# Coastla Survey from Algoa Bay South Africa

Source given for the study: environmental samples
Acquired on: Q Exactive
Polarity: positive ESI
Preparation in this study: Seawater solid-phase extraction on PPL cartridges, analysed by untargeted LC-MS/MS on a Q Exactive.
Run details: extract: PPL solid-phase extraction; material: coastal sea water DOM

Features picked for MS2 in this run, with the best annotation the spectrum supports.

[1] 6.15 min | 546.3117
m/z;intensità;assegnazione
546.3060;1;C23H48NO13+ precursor
177.1120;1;
175.0965;4;
161.0808;10;C7H13O4+
147.1015;2;
145.0859;2;
133.0859;7;C6H13O3+
131.0703;36;C6H11O3+
129.0546;1;
117.0548;100;C5H9O3+
103.0757;3;
101.0601;1;
89.0602;12;C4H9O2+
87.0446;4;
Annotation?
Likely formula C23H44O13 ([M+NH4]+, ion C23H48NO13+).
Ranked candidates for C23H44O13 [M+NH4]+: COC(=O)CCOCCOCCOCCOCCOCCOCCOCCOCCOCCC(=O)O 0.18 | COC(=O)CCOCCOCCOCCOCCOCCOCCOCCOCCOCC(=O)OC 0.06 | other 0.76

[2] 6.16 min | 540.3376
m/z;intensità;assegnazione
540.3411;100;C25H50NO11+ precursor
522.3280;8;C25H48NO10+ (H2O lost)
487.1953;2;
246.1326;2;
217.0769;3;
206.1026;4;C8H16NO5+
204.1236;4;C9H18NO4+
190.1075;5;C8H16NO4+
188.0920;4;C8H14NO4+
176.0923;3;C7H14NO4+
174.1126;4;C8H16NO3+
172.0966;5;C8H14NO3+
165.0907;2;
163.0750;2;
160.0970;3;C7H14NO3+
158.0811;3;C7H12NO3+
151.0747;2;
146.0812;65;C6H12NO3+
132.0657;6;C5H10NO3+
130.0864;14;C6H12NO2+
117.0550;3;C5H9O3+
116.0710;4;C5H10NO2+
115.0756;3;C6H11O2+
109.0652;3;C7H9O+
103.0393;4;C4H7O3+
97.0653;4;C6H9O+
87.0447;3;C4H7O2+
86.0606;4;C4H8NO+
Annotation?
Best ion formula, uncertain: C25H50NO11+.

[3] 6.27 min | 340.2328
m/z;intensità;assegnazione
323.2068;8;C15H31O7+ (NH3 lost)
323.1475;2;
305.1375;2;
277.1429;1;
263.1276;1;
259.1327;1;
245.1172;1;
207.1225;4;
189.1118;2;
175.1328;7;C9H19O3+
149.0808;4;C6H13O4+
145.0858;4;
131.0703;100;C6H11O3+
126.0915;1;
117.0912;24;C6H13O2+
117.0548;15;C5H9O3+
115.0756;1;
99.0808;1;
91.0395;4;
What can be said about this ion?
Likely formula C15H30O7 ([M+NH4]+, ion C15H34NO7+).

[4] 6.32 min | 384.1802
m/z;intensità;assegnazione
384.1790;7;C22H26NO5+ precursor
367.2692;18;
349.1639;3;
309.2266;2;
265.1220;5;C18H17O2+
251.1850;4;
233.1744;10;
193.1432;2;
193.1069;2;
175.1327;32;C9H19O3+
175.0969;7;C8H15O4+
161.1170;2;
161.0808;5;C7H13O4+
156.0654;19;C7H10NO3+
145.0858;16;C7H13O3+
135.0804;10;C9H11O+
135.0655;2;
131.0703;93;C6H11O3+
117.0911;82;C6H13O2+
117.0548;100;C5H9O3+
115.0756;9;C6H11O2+
103.0757;5;C5H11O2+
102.0553;3;
101.0964;3;
99.0808;4;
97.0652;2;
89.0601;2;
87.0445;4;C4H7O2+
Identity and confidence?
Composition C22H26NO5+; not identified further. Another ion of the same compound would help confirm this.

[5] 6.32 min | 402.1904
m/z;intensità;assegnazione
402.1889;8;C22H28NO6+ precursor
384.1803;94;C22H26NO5+ (H2O lost)
367.1736;4;
356.1862;4;
349.1634;3;
338.1751;9;C21H24NO3+ (CH2O2 + H2O lost)
325.1660;4;
267.1377;7;C18H19O2+
265.1221;13;C18H17O2+
251.0547;18;C12H11O6+
250.1073;5;C13H16NO4+
241.1222;4;C16H17O2+
207.0287;18;C10H7O5+
193.0857;4;
179.0913;7;C7H15O5+
161.0807;7;C7H13O4+
156.0654;71;C7H10NO3+
149.0233;25;C8H5O3+
135.0804;100;C9H11O+
132.0655;3;
130.0500;5;C5H8NO3+
128.0707;8;C6H10NO2+
117.0548;56;C5H9O3+
107.0495;10;C7H7O+
103.0393;28;C4H7O3+
102.0553;25;C4H8NO2+
100.0760;5;C5H10NO+
81.0341;3;
Which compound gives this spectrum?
Likely formula C22H27NO6 ([M+H]+, ion C22H28NO6+).

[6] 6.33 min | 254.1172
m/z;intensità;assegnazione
254.1170;51;C16H16NO2+ precursor
237.1123;1;
223.0971;3;
222.1119;1;
208.0755;4;C14H10NO+ (C2H6O lost)
180.0806;100;C13H10N+ (C3H6O2 lost)
75.0447;14;C3H7O2+
What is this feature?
Composition C16H16NO2+; not identified further.

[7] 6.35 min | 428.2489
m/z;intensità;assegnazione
428.2487;3;C18H38NO10+ precursor
189.1119;1;
175.1324;1;
175.0964;8;C8H15O4+
161.1168;1;
161.0808;4;
147.1014;2;
145.0858;15;C7H13O3+
133.0858;2;
131.0703;100;C6H11O3+
117.0911;5;C6H13O2+
117.0548;35;C5H9O3+
103.0756;4;
103.0393;1;
101.0600;2;
89.0602;5;C4H9O2+
87.0445;6;C4H7O2+
Identity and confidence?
Likely formula C18H34O10 ([M+NH4]+, ion C18H38NO10+).
Ranked candidates for C18H34O10 [M+NH4]+: CCOC(=O)COCCOCCOCCOCCOCCOCC(=O)OCC 0.23 | COC(=O)CCOCCOCCOCCOCCOCCOCCC(=O)OC 0.08 | O=CCOCCOCCOCCOCCOCCOCCOCCOCC=O 0.06 | CCOC(=O)CCOCCOCCOCCOCCOCCOCC(=O)OC 0.03 | other 0.60

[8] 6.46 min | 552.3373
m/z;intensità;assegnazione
534.3274;100;C26H48NO10+ (H2O lost)
420.2596;1;
344.2074;2;
286.1652;3;
244.1179;5;C11H18NO5+
228.1231;13;C11H18NO4+
226.1073;3;
216.1234;2;
202.1073;16;C9H16NO4+
200.0917;6;C9H14NO4+
186.1124;3;
184.0966;2;
172.0967;2;
160.0968;2;
146.0809;2;
138.0913;3;
136.0757;1;
126.0915;2;
124.0759;2;
117.0549;18;C5H9O3+
115.0757;5;C6H11O2+
112.0760;3;
97.0652;4;C6H9O+
96.0813;2;
95.0496;2;
94.0656;4;C6H8N+
86.0605;2;
82.0657;2;
What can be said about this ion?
Likely formula C26H49NO11 ([M+H]+, ion C26H50NO11+).

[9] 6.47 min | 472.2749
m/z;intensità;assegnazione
472.2777;4;C20H42NO11+ precursor
189.1120;1;
175.0964;9;C8H15O4+
161.0808;5;C7H13O4+
147.1015;2;
145.0859;11;C7H13O3+
133.0859;4;
131.0703;100;C6H11O3+
117.0912;2;
117.0548;69;C5H9O3+
103.0757;3;
101.0601;2;
89.0602;8;C4H9O2+
87.0446;6;C4H7O2+
What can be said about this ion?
Likely formula C20H38O11 ([M+NH4]+, ion C20H42NO11+).
Ranked candidates for C20H38O11 [M+NH4]+: CCOC(=O)CCOCCOCCOCCOCCOCCOCCOCC(=O)OC 0.17 | COC(=O)CCOCCOCCOCCOCCOCCOCCOCCC(=O)OC 0.16 | CCOC(=O)COCCOCCOCCOCCOCCOCCOCC(=O)OCC 0.09 | other 0.58

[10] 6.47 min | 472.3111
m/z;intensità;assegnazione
189.1120;1;
175.0965;9;C8H15O4+
161.0808;5;C7H13O4+
147.1014;2;
145.0858;11;C7H13O3+
133.0858;4;
131.0703;100;C6H11O3+
117.0910;2;
117.0548;71;C5H9O3+
103.0757;3;
101.0601;2;
89.0602;8;C4H9O2+
87.0445;6;C4H7O2+
What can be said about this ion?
Likely formula C21H42O10 ([M+NH4]+, ion C21H46NO10+).
Ranked candidates for C21H42O10 [M+NH4]+: COC(=O)CCOCCOCCOCCOCCOCCOCCOCCOC(C)C 0.25 | CCOCCOCCOCCOCCOCCOCCOCCOCCC(=O)OCC 0.12 | CCCOCCOCCOCCOCCOCCOCCOCCOCCC(=O)OC 0.03 | other 0.60

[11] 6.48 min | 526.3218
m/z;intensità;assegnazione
526.3223;100;C24H48NO11+ precursor
364.2328;1;
324.2008;1;C14H30NO7+
306.1906;1;C14H28NO6+
266.1595;1;C11H24NO6+
248.1488;4;C11H22NO5+
208.1180;2;C8H18NO5+
190.1073;18;C8H16NO4+
188.1278;1;
172.0968;9;C8H14NO3+
160.0975;1;
159.1164;1;
158.1173;1;C8H16NO2+
146.0811;25;C6H12NO3+
145.0859;13;C7H13O3+
135.0807;1;
131.0704;1;C6H11O3+
118.0866;1;
117.0549;5;C5H9O3+
116.0706;1;
114.0552;1;C5H8NO2+
112.0762;1;
109.0651;1;
100.0761;7;C5H10NO+
87.0446;9;C4H7O2+
86.0606;9;C4H8NO+
85.0655;1;C5H9O+
82.0657;2;C5H8N+
Identity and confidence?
Composition C24H48NO11+; not identified further.

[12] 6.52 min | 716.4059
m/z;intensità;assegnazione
716.4067;100;C32H62NO16+ precursor
698.3922;2;
644.3851;5;C29H58NO14+ (C3H4O2 lost)
510.2923;2;
485.6606;1;
452.2483;5;C20H38NO10+
438.2344;2;
394.2058;3;
366.2135;2;
350.1815;2;
336.1642;2;
204.1235;2;
190.1073;8;C8H16NO4+
188.0918;2;
186.1124;1;
176.0918;2;
172.0968;7;C8H14NO3+
160.0968;26;C7H14NO3+
158.0812;3;
146.0812;95;C6H12NO3+
145.0858;3;
132.0655;7;C5H10NO3+
131.0705;4;
117.0550;7;C5H9O3+
103.0394;6;C4H7O3+
100.0760;1;
87.0447;4;C4H7O2+
86.0606;4;
Annotation?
Formula only (level 4): ion C32H62NO16+; adduct uncertain.

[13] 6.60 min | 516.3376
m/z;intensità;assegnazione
191.1278;2;
189.1129;1;
175.1324;1;
175.0965;7;C8H15O4+
173.1175;2;
161.0808;8;C7H13O4+
147.1015;3;
145.0859;9;C7H13O3+
133.0860;9;C6H13O3+
131.0703;85;C6H11O3+
117.0912;4;C6H13O2+
117.0548;100;C5H9O3+
115.0756;2;
113.0600;1;
103.0758;3;
101.0601;2;
97.0653;1;
89.0602;11;C4H9O2+
87.0446;6;C4H7O2+
75.0447;2;
Identity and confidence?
Likely formula C23H46O11 ([M+NH4]+, ion C23H50NO11+).
Ranked candidates for C23H46O11 [M+NH4]+: CCCCOCCOCCOCCOCCOCCOCCOCCOCCOCC(=O)OC 0.08 | COC(=O)CCOCCOCCOCCOCCOCCOCCOCCOCCOC(C)C 0.07 | CC(C)(C)OC(=O)CCOCCOCCOCCOCCOCCOCCOCCOCCO 0.04 | other 0.81

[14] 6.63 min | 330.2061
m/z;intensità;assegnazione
330.2061;100;C20H28NO3+ precursor
313.1638;2;
295.1537;4;
281.1458;3;
277.1431;3;
274.1437;2;C16H20NO3+ (C4H8 lost)
263.1277;3;
249.1483;2;C15H21O3+ (C5H7N lost)
245.1171;2;C15H17O3+ (C5H11N lost)
235.1328;3;C14H19O3+ (C6H9N lost)
217.1221;3;C14H17O2+
212.1643;4;C12H22NO2+
194.1539;25;C12H20NO+
169.0860;2;C9H13O3+
156.1019;7;C8H14NO2+
154.1226;1;C9H16NO+
138.0913;26;C8H12NO+
135.0805;5;C9H11O+
122.0966;4;C8H12N+
120.0810;1;C8H10N+
110.0967;6;C7H12N+
109.0651;2;C7H9O+
102.0917;4;C5H12NO+
98.0605;3;C5H8NO+
94.0656;2;C6H8N+
91.0547;14;C7H7+
84.0814;2;C5H10N+
81.0705;2;C6H9+
What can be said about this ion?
Composition C20H28NO3+; not identified further.
Ranked candidates for C20H28NO3 [M]+: CCCC[N+]1(C)C2CC(OC(=O)Cc3ccccc3)CC1C1OC12 0.10 | CC(C)C[N+]1(C)C2CC(OC(=O)Cc3ccccc3)CC1C1OC12 (in silico) 0.06 | other 0.84

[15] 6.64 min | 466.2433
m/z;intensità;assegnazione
466.2438;100;C24H36NO8+ precursor
449.1724;3;
431.2109;3;
431.1610;4;
413.2010;2;
403.1717;2;
385.2051;2;
385.1602;2;
384.2017;5;C19H30NO7+ (C5H6O lost)
366.1908;9;C19H28NO6+
268.1545;2;C14H22NO4+
250.1436;6;C14H20NO3+
246.1702;2;C12H24NO4+
188.1281;6;C9H18NO3+
168.1018;5;C9H14NO2+
161.0961;2;C11H13O+
150.0912;11;C9H12NO+
145.1011;2;C11H13+
137.0597;2;C8H9O2+
135.0805;2;C9H11O+
130.0864;7;C6H12NO2+
125.0598;2;C7H9O2+
123.0805;2;C8H11O+
122.0602;25;C7H8NO+
119.0859;2;C9H11+
109.0652;2;C7H9O+
94.0657;2;C6H8N+
83.0497;25;C5H7O+
What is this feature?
Composition C24H36NO8+; not identified further.

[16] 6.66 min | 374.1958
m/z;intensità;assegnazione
374.1956;100;C21H28NO5+ precursor
339.1796;2;
339.1413;1;
321.1689;2;
314.1750;6;C19H24NO3+ (C2H4O2 lost)
307.1534;1;
289.1429;1;
267.1377;33;C18H19O2+
261.1491;1;
241.1227;1;
240.1227;5;C12H18NO4+
222.1122;2;
173.0960;2;
147.0803;1;
146.0811;27;C6H12NO3+
135.0804;85;C9H11O+
133.0648;3;
128.0706;15;C6H10NO2+
119.0855;1;
109.0649;1;
107.0859;1;
107.0494;11;C7H7O+
105.0701;1;
102.0553;28;C4H8NO2+
100.0760;2;
95.0495;2;
90.0555;2;
86.0605;14;C4H8NO+
Annotation?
Likely formula C21H27NO5 ([M+H]+, ion C21H28NO5+).

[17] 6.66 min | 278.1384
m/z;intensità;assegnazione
278.1386;30;C15H20NO4+ precursor
261.1137;2;
260.1656;1;
260.1301;3;
260.0977;1;
246.1130;5;C14H16NO3+ (CH4O lost)
243.1033;3;
232.1350;2;
218.1169;9;C13H16NO2+ (C2H4O2 lost)
218.0831;1;
204.1013;1;
179.0702;38;C10H11O3+ (C5H9NO lost)
176.1060;2;
137.0597;2;
135.0804;3;
121.1014;2;
121.0651;1;
119.0858;1;
112.0759;85;C6H10NO+
100.0761;100;C5H10NO+
91.0548;2;
84.0813;32;C5H10N+
Best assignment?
Likely formula C15H19NO4 ([M+H]+, ion C15H20NO4+).

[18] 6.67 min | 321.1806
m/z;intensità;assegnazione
321.1771;17;
304.1541;21;C17H22NO4+ (NH3 lost)
303.1614;6;
289.1544;100;C16H21N2O3+ (CH4O lost)
275.1637;3;
272.1279;66;C16H18NO3+ (CH7NO lost)
257.1531;4;
244.1330;25;C15H18NO2+ (C2H7NO2 lost)
243.1369;4;
230.1174;23;C14H16NO2+ (C3H9NO2 lost)
216.1375;5;C14H18NO+
216.1019;7;C13H14NO2+
202.1223;7;C13H16NO+
201.1276;3;
174.0912;7;C11H12NO+
164.0704;29;C9H10NO2+
152.0705;11;C8H10NO2+
150.0549;82;C8H8NO2+
148.1119;4;C10H14N+
140.1069;23;C8H14NO+
138.0913;44;C8H12NO+
136.0756;8;C8H10NO+
124.0759;4;C7H10NO+
122.0602;49;C7H8NO+
108.0447;19;C6H6NO+
97.0652;22;C6H9O+
95.0860;6;C7H11+
94.0656;3;
What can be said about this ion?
Likely formula C17H24N2O4 ([M+H]+, ion C17H25N2O4+).

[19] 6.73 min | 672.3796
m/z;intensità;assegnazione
672.3799;100;C30H58NO15+ precursor
654.3701;2;
600.3571;3;
510.2872;1;
466.2631;2;
452.2485;4;C20H38NO10+
408.2228;3;C18H34NO9+
394.2069;5;C17H32NO9+
376.1965;2;
350.1807;4;C15H28NO8+
306.1549;2;
292.1388;2;
204.1229;4;C9H18NO4+
202.1070;1;
190.1072;5;C8H16NO4+
186.1124;4;C9H16NO3+
172.0966;5;C8H14NO3+
160.0967;74;C7H14NO3+
146.0811;56;C6H12NO3+
145.0859;5;C7H13O3+
132.0656;3;
131.0705;1;
117.0548;18;C5H9O3+
112.0761;1;
103.0392;2;
100.0761;2;
87.0446;6;C4H7O2+
86.0605;4;C4H8NO+
Best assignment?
Best ion formula, uncertain: C30H58NO15+.

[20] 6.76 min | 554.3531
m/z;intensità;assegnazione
554.3535;100;C26H52NO11+ precursor
536.3427;9;C26H50NO10+ (H2O lost)
522.2899;3;
464.3217;1;
304.1750;1;
264.1443;1;
260.1488;1;
258.1333;1;
248.1486;1;
246.1336;1;
228.1231;2;
220.1179;3;C9H18NO5+
204.1230;5;C9H18NO4+
202.1073;3;C9H16NO4+
190.1072;2;
188.1278;1;
186.1123;6;C9H16NO3+
174.1123;1;
172.0968;4;C8H14NO3+
160.0967;74;C7H14NO3+
146.0811;7;C6H12NO3+
130.0866;1;
117.0548;20;C5H9O3+
112.0759;1;
100.0760;1;
87.0446;1;
86.0605;4;C4H8NO+
82.0657;1;
What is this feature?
Likely formula C26H51NO11 ([M+H]+, ion C26H52NO11+).

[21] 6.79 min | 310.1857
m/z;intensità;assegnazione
293.1377;3;
278.1401;1;
275.1636;1;
275.1278;3;
261.1124;1;
250.0266;1;
247.1326;2;
239.0104;9;
233.1168;2;
215.1068;2;
187.1117;1;
145.0859;100;C7H13O3+
131.0703;23;C6H11O3+
87.0446;10;C4H7O2+
85.0654;1;
What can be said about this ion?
Likely formula C13H24O7 ([M+NH4]+, ion C13H28NO7+).

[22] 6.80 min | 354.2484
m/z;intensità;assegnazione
337.2221;8;C16H33O7+ (NH3 lost)
337.1616;1;
322.1651;1;
319.1529;2;
291.1583;1;
273.1479;1;
233.1746;1;
221.1380;2;
203.1272;2;
175.1328;9;C9H19O3+
171.1015;8;C9H15O3+
163.0964;2;
157.0860;6;C8H13O3+
145.0859;100;C7H13O3+
131.0703;13;C6H11O3+
117.0912;29;C6H13O2+
117.0548;2;
115.0755;2;
113.0964;4;C7H13O+
105.0550;1;
99.0808;5;C6H11O+
87.0446;10;C4H7O2+
85.0653;2;
81.0704;3;
What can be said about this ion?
Likely formula C16H32O7 ([M+NH4]+, ion C16H36NO7+).
